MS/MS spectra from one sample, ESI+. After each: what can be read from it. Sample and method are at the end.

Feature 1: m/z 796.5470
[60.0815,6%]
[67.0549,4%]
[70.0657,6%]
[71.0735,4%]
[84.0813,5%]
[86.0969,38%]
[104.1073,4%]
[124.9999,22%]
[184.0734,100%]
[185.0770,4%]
The ion is C42H80NNaO9P+. Class: Glycerophospholipids. Another ion of the same compound would help confirm this. RT = 197 s.
Peak formulas, by exact mass: 86.0969 C5H12N+; 84.0813 C5H10N+; 70.0657 C4H8N+; 67.0549 C5H7+; 60.0815 C3H10N+

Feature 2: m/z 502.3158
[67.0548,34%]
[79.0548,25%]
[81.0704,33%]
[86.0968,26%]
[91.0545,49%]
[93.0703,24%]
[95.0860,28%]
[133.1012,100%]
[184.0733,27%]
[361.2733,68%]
The ion is C29H44NO6+. RT = 205 s.
Peak formulas, by exact mass: 361.2733 C23H37O3+; 184.0733 C9H12O4+•; 133.1012 C10H13+; 95.0860 C7H11+; 93.0703 C7H9+; 91.0545 C7H7+; 81.0704 C6H9+; 79.0548 C6H7+; 67.0548 C5H7+

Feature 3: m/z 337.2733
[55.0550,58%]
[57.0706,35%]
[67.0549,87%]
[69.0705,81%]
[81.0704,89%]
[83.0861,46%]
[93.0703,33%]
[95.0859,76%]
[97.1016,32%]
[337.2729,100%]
Lipid MG 18:2 (C21H38O4, [M+H-H2O]+); chains and positions are not fixed. RT = 190 s.
Peak formulas, by exact mass: 337.2729 precursor; 97.1016 C7H13+; 95.0859 C7H11+; 93.0703 C7H9+; 83.0861 C6H11+; 81.0704 C6H9+; 69.0705 C5H9+; 67.0549 C5H7+; 57.0706 C4H9+; 55.0550 C4H7+

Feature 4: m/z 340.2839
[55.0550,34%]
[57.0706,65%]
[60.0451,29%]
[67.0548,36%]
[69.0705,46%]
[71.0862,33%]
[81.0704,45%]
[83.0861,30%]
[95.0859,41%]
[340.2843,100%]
The ion is C20H38NO3+. RT = 182 s.
Peak formulas, by exact mass: 340.2843 precursor; 95.0859 C7H11+; 83.0861 C6H11+; 81.0704 C6H9+; 71.0862 C5H11+; 69.0705 C5H9+; 67.0548 C5H7+; 60.0451 C2H6NO+; 57.0706 C4H9+; 55.0550 C4H7+

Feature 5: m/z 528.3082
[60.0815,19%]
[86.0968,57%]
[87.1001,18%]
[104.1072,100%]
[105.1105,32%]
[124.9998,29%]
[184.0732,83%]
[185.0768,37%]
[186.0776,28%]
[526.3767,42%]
Lipid: LPC 19:5 (C27H46NO7P, [M+H]+). RT = 176 s.
Peak formulas, by exact mass: 186.0776 C8H12NO4+; 184.0732 C5H15NO4P+; 124.9998 C2H6O4P+; 104.1072 C5H14NO+; 86.0968 C5H12N+; 60.0815 C3H10N+

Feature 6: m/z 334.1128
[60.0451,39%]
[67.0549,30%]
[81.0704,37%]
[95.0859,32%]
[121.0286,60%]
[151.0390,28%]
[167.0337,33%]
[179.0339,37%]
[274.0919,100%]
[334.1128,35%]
The ion is C13H20NO9+. RT = 192 s.
Peak formulas, by exact mass: 334.1128 precursor; 274.0919 C11H16NO7+ loss of C2H4O2; 179.0339 C9H7O4+; 167.0337 C8H7O4+; 151.0390 C8H7O3+; 121.0286 C7H5O2+; 95.0859 C7H11+; 81.0704 C6H9+; 67.0549 C5H7+; 60.0451 C2H6NO+

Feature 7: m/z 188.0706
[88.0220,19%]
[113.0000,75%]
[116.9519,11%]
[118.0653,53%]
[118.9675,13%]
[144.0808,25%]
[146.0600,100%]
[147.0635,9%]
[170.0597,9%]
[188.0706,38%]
The ion is C11H10NO2+. RT = 196 s.
Peak formulas, by exact mass: 188.0706 precursor; 170.0597 C11H8NO+ loss of H2O; 146.0600 C9H8NO+ loss of C2H2O; 144.0808 C10H10N+ loss of CO2; 118.0653 C8H8N+ loss of C3H2O2

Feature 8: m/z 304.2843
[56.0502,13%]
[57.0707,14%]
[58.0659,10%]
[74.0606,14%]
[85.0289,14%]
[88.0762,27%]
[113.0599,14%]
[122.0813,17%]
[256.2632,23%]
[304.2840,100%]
The ion is C17H38NO3+. RT = 198 s.
Peak formulas, by exact mass: 304.2840 precursor; 256.2632 C16H34NO+ loss of CH4O2; 122.0813 C4H12NO3+; 113.0599 C6H9O2+; 88.0762 C4H10NO+; 85.0289 C4H5O2+; 74.0606 C3H8NO+; 58.0659 C3H8N+; 57.0707 C4H9+; 56.0502 C3H6N+

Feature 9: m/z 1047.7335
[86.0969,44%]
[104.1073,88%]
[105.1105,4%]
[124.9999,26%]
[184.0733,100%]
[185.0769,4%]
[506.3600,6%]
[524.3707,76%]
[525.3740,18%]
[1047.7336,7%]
The ion is C52H109N2O14P2+. RT = 177 s.
Peak formulas, by exact mass: 1047.7336 precursor; 506.3600 C26H53NO6P+; 184.0733 C5H15NO4P+; 124.9999 C2H6O4P+; 104.1073 C5H14NO+; 86.0969 C5H12N+

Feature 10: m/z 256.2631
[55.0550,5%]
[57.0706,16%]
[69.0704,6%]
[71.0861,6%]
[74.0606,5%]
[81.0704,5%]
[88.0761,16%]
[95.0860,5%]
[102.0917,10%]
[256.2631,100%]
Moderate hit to Palmitamide, CCCCCCCCCCCCCCCC(N)=O; C16H33NO as [M+H]+. The formula is firmer than the structure. Shorthand FA 16:0 amide. The spectrum does not place double bonds or branches. RT = 186 s.
Peak formulas, by exact mass: 256.2631 precursor; 102.0917 C5H12NO+; 95.0860 C7H11+; 88.0761 C4H10NO+; 81.0704 C6H9+; 74.0606 C3H8NO+; 71.0861 C5H11+; 69.0704 C5H9+; 57.0706 C4H9+; 55.0550 C4H7+

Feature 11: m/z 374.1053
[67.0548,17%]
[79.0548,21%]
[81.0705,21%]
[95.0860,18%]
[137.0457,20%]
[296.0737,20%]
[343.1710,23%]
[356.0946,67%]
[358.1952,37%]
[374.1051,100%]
Likely formula C13H21NO10 ([M+Na]+, ion C13H21NNaO10+). Another ion of the same compound would help confirm this. RT = 194 s.
Peak formulas, by exact mass: 374.1051 precursor; 356.0946 C13H19NNaO9+ loss of H2O; 296.0737 C11H15NNaO7+ loss of C2H6O3; 137.0457 C4H9O5+; 95.0860 C7H11+; 81.0705 C6H9+; 79.0548 C6H7+; 67.0548 C5H7+

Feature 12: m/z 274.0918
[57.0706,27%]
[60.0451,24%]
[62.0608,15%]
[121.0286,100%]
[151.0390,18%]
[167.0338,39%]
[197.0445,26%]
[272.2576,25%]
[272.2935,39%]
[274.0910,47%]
The ion is C11H16NO7+. Possibly formed in the source. RT = 188 s.
Peak formulas, by exact mass: 274.0910 precursor; 197.0445 C9H9O5+ loss of C2H7NO2; 167.0338 C8H7O4+; 151.0390 C8H7O3+; 121.0286 C7H5O2+; 62.0608 C2H8NO+; 60.0451 C2H6NO+; 57.0706 C4H9+

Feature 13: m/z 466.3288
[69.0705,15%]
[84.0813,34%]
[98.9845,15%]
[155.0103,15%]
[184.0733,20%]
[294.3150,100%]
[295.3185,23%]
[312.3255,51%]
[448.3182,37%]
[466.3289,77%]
Likely formula C23H48NO6P ([M+H]+, ion C23H49NO6P+). RT = 178 s.
Peak formulas, by exact mass: 466.3289 precursor; 448.3182 C23H47NO5P+ loss of H2O; 312.3255 C20H42NO+; 294.3150 C20H40N+; 184.0733 C5H15NO4P+; 155.0103 C3H8O5P+; 98.9845 H4O4P+; 84.0813 C5H10N+; 69.0705 C5H9+

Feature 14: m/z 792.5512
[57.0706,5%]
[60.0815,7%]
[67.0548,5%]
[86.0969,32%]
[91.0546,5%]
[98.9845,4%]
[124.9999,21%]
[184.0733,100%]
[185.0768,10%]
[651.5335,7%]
The ion is C45H79NO8P+. Class: Glycerophospholipids. RT = 204 s.
Peak formulas, by exact mass: 184.0733 C5H15NO4P+; 124.9999 C2H6O4P+; 98.9845 H4O4P+; 91.0546 C7H7+; 86.0969 C5H12N+; 67.0548 C5H7+; 60.0815 C3H10N+; 57.0706 C4H9+

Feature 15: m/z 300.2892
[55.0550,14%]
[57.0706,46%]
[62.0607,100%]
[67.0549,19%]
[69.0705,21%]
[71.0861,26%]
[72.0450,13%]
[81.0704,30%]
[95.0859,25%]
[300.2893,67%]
N-acylethanolamine; NAE 16:0; C18H37NO2; [M+H]+. RT = 182 s.
Peak formulas, by exact mass: 300.2893 precursor; 95.0859 C7H11+; 81.0704 C6H9+; 72.0450 C3H6NO+; 71.0861 C5H11+; 69.0705 C5H9+; 67.0549 C5H7+; 62.0607 C2H8NO+; 57.0706 C4H9+; 55.0550 C4H7+

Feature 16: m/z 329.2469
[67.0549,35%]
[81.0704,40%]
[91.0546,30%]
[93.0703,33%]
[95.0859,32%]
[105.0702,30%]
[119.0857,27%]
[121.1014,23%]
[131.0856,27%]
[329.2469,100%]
The ion is C22H33O2+. RT = 187 s.
Peak formulas, by exact mass: 329.2469 precursor; 131.0856 C10H11+; 121.1014 C9H13+; 119.0857 C9H11+; 105.0702 C8H9+; 95.0859 C7H11+; 93.0703 C7H9+; 91.0546 C7H7+; 81.0704 C6H9+; 67.0549 C5H7+

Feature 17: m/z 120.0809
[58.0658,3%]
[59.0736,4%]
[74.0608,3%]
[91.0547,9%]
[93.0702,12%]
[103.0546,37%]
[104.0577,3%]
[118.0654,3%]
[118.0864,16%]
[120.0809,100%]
The ion is C8H10N+. Possibly formed in the source. RT = 199 s.
Peak formulas, by exact mass: 120.0809 precursor; 103.0546 C8H7+ loss of NH3; 93.0702 C7H9+ loss of HCN; 91.0547 C7H7+ loss of CH3N

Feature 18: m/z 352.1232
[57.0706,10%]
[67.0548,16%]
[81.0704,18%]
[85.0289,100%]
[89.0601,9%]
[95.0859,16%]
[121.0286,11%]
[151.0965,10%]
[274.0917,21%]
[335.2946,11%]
The ion is C13H22NO10+. RT = 186 s.
Peak formulas, by exact mass: 274.0917 C11H16NO7+ loss of C2H6O3; 151.0965 C6H15O4+; 121.0286 C7H5O2+; 95.0859 C7H11+; 89.0601 C4H9O2+; 85.0289 C4H5O2+; 81.0704 C6H9+; 67.0548 C5H7+; 57.0706 C4H9+

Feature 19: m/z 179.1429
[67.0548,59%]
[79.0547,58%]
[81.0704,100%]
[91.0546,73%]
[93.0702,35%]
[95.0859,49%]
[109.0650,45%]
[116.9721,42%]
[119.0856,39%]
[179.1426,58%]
The ion is C12H19O+. RT = 176 s.
Peak formulas, by exact mass: 179.1426 precursor; 119.0856 C9H11+ loss of C3H8O; 109.0650 C7H9O+ loss of C5H10; 95.0859 C7H11+ loss of C5H8O; 93.0702 C7H9+ loss of C5H10O; 91.0546 C7H7+ loss of C5H12O; 81.0704 C6H9+ loss of C6H10O; 79.0547 C6H7+; 67.0548 C5H7+

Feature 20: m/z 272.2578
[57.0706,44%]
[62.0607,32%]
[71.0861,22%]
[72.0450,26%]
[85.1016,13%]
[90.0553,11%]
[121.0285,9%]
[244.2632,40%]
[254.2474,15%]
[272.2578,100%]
NAE 14:0, C16H33NO2, [M+H]+; N-acylethanolamine by its class-specific fragments. RT = 177 s.
Peak formulas, by exact mass: 272.2578 precursor; 254.2474 C16H32NO+ loss of H2O; 244.2632 C15H34NO+ loss of CO; 90.0553 C3H8NO2+; 85.1016 C6H13+; 72.0450 C3H6NO+; 71.0861 C5H11+; 62.0607 C2H8NO+; 57.0706 C4H9+

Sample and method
Organism or sample type: Mus musculus
Instrument: Q Exactive
Latitude and longitude as deposited: 35.19 N, 97.44 W
Material: heart slices
Method: C8 column, positive mode, Q Exactive
Treatment: vehicle
Extract: methanol-water (1:1)
Dataset: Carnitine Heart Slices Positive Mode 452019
